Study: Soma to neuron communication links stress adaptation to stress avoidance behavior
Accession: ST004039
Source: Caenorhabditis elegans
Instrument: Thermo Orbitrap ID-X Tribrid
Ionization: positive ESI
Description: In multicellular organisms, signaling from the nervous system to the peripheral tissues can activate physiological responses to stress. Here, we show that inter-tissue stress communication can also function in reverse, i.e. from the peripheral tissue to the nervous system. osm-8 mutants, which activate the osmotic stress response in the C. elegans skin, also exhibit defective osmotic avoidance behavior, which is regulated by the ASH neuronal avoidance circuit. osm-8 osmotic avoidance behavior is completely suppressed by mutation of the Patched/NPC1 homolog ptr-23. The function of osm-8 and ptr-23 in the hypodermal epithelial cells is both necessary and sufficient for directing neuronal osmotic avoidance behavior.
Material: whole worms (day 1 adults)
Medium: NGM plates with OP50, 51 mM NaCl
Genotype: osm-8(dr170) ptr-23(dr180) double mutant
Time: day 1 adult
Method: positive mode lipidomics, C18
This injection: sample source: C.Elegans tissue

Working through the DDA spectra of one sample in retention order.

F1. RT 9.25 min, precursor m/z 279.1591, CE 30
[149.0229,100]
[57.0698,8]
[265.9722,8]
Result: Ion formula C16H23O4+; adduct and structure open. Likely class: Benzene and substituted derivatives.
Possible structures for C16H22O4 [M+H]+ (probability): Dibutyl phthalate, CCCCOC(=O)c1ccccc1C(=O)OCCCC 32%; Diisobutyl phthalate, CC(C)COC(=O)c1ccccc1C(=O)OCC(C)C 9%; Octyl hydrogen phthalate, CCCCCCCCOC(=O)c1ccccc1C(=O)O 7%; none of these 52%
Peak assignments: 149.0229: C8H5O3+; 57.0698: C4H9+

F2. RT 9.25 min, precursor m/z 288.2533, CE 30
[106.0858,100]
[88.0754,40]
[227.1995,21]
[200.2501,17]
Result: [M+H]+ of C16H33NO3: Lauryl diethanolamide, CCCCCCCCCCCC(=O)N(CCO)CCO, or an isomer much like it. Likely class: Fatty Acyls.
Possible structures for C16H33NO3 [M+H]+ (probability): Lauryl diethanolamide, CCCCCCCCCCCC(=O)N(CCO)CCO 16%; none of these 84%
Peak assignments: 227.1995: C14H27O2+ loss of C2H7NO; 106.0858: C4H12NO2+; 88.0754: C4H10NO+

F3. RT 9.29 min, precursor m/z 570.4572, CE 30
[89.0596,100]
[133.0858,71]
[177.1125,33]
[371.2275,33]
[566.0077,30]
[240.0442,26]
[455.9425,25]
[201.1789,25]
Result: Ion C29H64NO9+, likely [M+NH4]+ of C29H60O9; structure open. Likely class: Organooxygen compounds.
Possible structures for C29H60O9 [M+NH4]+ (probability): CCCCCCCCCCCC(C)OCCOCCOCCOCCOCCOCCOCCOCCO 26%; CCCCCCCCCCCCCOCCOCCOCCOCCOCCOCCOCCOCCO 14%; CCCCCCCCCCC(CC)OCCOCCOCCOCCOCCOCCOCCOCCO (in silico) 4%; CCCCCCC(CCCCCC)OCCOCCOCCOCCOCCOCCOCCOCCO (in silico) 3%; none of these 53%
Peak assignments: 371.2275: C16H35O9+; 177.1125: C8H17O4+; 133.0858: C6H13O3+; 89.0596: C4H9O2+

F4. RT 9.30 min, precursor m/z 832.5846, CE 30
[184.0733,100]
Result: Ion C48H83NO8P+, likely [M+H]+ of C48H82NO8P; structure open. Likely class: Glycerophospholipids.
Peak assignments: 184.0733: C5H15NO4P+

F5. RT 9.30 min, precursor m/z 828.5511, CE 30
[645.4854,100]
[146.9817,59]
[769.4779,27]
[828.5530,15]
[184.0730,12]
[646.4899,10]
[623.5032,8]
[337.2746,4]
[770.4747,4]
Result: Ion C46H80NNaO8P+, likely [M+Na]+ of C46H80NO8P; structure open. Likely class: Glycerophospholipids.
Peak assignments: 828.5530: precursor; 769.4779: C43H71NaO8P+ loss of C3H9N; 623.5032: C41H67O4+; 146.9817: C2H5NaO4P+

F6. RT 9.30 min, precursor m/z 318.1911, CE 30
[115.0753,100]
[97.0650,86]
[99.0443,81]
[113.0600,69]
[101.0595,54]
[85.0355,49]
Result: Ion formula probably C15H28NO6+.
Peak assignments: 115.0753: C6H11O2+; 113.0600: C6H9O2+; 101.0595: C5H9O2+; 99.0443: C5H7O2+; 97.0650: C6H9O+

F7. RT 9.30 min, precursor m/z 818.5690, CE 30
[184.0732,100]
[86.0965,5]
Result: Ion formula C47H81NO8P+; adduct and structure open. Likely class: Glycerophospholipids.
Peak assignments: 184.0732: C5H15NO4P+; 86.0965: C5H12N+

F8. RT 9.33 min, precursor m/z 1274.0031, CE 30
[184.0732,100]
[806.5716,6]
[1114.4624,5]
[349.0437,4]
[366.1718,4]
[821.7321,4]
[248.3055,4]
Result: Unknown.

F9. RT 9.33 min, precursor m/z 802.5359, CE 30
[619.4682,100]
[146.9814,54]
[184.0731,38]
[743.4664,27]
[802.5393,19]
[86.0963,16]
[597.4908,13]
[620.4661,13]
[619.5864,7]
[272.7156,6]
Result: Ion C44H78NNaO8P+, likely [M+Na]+ of C44H78NO8P; structure open. Likely class: Glycerophospholipids.
Peak assignments: 802.5393: precursor; 597.4908: C42H63NO+•; 146.9814: C2H5NaO4P+; 86.0963: C5H12N+

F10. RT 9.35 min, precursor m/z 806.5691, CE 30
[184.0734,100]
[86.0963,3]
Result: [M+H]+ of PC 38:6, C46H80NO8P.
Peak assignments: 184.0734: C5H15NO4P+

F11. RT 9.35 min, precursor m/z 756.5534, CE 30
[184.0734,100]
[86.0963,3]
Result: Ion C42H79NO8P+, likely [M+H]+ of C42H78NO8P; structure open. Likely class: Glycerophospholipids.
Peak assignments: 184.0734: C5H15NO4P+

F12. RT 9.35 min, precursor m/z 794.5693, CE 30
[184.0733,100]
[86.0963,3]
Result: Ion C45H81NO8P+, likely [M+H]+ of C45H80NO8P; structure open. Likely class: Glycerophospholipids.
Peak assignments: 184.0733: C5H15NO4P+

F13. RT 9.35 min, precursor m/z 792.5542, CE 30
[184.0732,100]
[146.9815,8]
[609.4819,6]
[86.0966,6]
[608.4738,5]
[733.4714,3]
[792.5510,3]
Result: Ion formula probably C45H79NO8P+.
Peak assignments: 792.5510: precursor; 184.0732: C5H15NO4P+; 86.0966: C5H12N+

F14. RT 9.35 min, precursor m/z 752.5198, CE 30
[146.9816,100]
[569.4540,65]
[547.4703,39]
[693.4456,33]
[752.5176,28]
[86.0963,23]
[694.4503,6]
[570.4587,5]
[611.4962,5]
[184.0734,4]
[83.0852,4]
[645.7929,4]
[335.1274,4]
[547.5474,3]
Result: Ion C40H76NNaO8P+, likely [M+Na]+ of C40H76NO8P; structure open. Likely class: Glycerophospholipids.
Peak assignments: 752.5176: precursor; 693.4456: C37H67NaO8P+ loss of C3H9N; 146.9816: C2H5NaO4P+; 86.0963: C5H12N+

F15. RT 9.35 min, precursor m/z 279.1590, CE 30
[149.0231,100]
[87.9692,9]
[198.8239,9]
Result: Ion formula C16H23O4+; adduct and structure open. Likely class: Benzene and substituted derivatives.
Possible structures for C16H22O4 [M+H]+ (probability): Dibutyl phthalate, CCCCOC(=O)c1ccccc1C(=O)OCCCC 26%; Diisobutyl phthalate, CC(C)COC(=O)c1ccccc1C(=O)OCC(C)C 5%; Octyl hydrogen phthalate, CCCCCCCCOC(=O)c1ccccc1C(=O)O 5%; MEHP, CCCCC(CC)COC(=O)c1ccccc1C(=O)O 4%; none of these 60%
Peak assignments: 149.0231: C8H5O3+

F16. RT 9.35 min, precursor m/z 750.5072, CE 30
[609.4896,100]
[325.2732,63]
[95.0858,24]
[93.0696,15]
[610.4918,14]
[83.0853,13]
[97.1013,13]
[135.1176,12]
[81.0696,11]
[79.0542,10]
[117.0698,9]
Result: Lipid: PE 37:6 (C42H72NO8P, [M+H]+).
Peak assignments: 325.2732: C20H37O3+; 135.1176: C10H15+; 117.0698: C9H9+; 97.1013: C7H13+; 95.0858: C7H11+; 93.0696: C7H9+; 83.0853: C6H11+; 81.0696: C6H9+; 79.0542: C6H7+

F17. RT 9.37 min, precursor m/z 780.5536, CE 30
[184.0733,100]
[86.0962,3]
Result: Ion C44H79NO8P+, likely [M+H]+ of C44H78NO8P; structure open. Likely class: Glycerophospholipids.
Peak assignments: 184.0733: C5H15NO4P+

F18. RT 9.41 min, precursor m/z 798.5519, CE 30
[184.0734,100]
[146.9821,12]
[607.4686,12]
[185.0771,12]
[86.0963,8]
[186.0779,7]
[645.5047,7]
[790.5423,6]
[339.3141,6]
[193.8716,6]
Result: Unassigned.
